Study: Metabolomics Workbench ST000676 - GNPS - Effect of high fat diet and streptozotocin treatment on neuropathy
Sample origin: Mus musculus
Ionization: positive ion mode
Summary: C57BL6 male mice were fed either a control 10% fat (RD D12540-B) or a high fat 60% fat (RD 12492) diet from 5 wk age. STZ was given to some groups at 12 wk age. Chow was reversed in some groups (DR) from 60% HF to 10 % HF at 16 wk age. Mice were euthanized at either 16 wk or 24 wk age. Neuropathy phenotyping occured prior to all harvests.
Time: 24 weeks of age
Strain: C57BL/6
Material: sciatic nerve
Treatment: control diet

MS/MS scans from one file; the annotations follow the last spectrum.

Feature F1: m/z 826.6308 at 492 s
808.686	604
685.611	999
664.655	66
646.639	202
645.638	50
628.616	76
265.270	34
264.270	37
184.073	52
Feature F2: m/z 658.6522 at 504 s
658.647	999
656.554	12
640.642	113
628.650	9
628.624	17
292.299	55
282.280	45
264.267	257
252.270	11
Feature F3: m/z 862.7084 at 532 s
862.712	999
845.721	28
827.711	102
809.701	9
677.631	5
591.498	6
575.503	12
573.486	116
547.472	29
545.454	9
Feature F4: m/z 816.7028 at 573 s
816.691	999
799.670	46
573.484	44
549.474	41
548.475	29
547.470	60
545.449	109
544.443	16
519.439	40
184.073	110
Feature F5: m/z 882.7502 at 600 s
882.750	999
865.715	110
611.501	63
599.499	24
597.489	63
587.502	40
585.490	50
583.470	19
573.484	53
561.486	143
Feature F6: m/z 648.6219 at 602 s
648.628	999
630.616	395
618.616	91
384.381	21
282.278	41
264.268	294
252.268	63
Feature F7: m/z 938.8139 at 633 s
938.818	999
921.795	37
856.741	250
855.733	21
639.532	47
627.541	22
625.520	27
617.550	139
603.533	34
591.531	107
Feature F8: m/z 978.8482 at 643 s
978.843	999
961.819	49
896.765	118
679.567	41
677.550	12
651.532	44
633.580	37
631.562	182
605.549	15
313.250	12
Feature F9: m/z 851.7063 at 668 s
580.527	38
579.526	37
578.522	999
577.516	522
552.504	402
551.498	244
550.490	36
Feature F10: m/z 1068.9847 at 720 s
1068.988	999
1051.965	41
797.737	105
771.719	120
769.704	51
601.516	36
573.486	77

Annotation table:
F1 (826.6308): The ion is C47H89NO8P+. Estimated probability 0.91.
F2 (658.6522): Likely formula C44H85NO3 ([M+H-H2O]+, ion C44H84NO2+).
F3 (862.7084): [M+Na]+ of HexCer 44:1;O2, C50H97NO8. Another ion of the same compound would help confirm this. Estimated probability 0.92.
F4 (816.7028): Formula only (level 4): ion C51H94NO6+; adduct uncertain.
F5 (882.7502): The ion is C56H100NO6+. Estimated probability 0.99.
F6 (648.6219): Likely formula C42H81NO3 ([M+H]+, ion C42H82NO3+). Estimated probability 0.98.
F7 (938.8139): Assigned ions: 856.741 C54H98NO6+, 617.550 C40H73O4+. The ion is C60H108NO6+. Estimated probability 0.99.
F8 (978.8482): The ion is C63H112NO6+. Estimated probability 0.96.
F9 (851.7063): Best ion formula, uncertain: C53H96NaO6+.
F10 (1068.9847): Likely formula C69H126O6 ([M+NH4]+, ion C69H130NO6+).
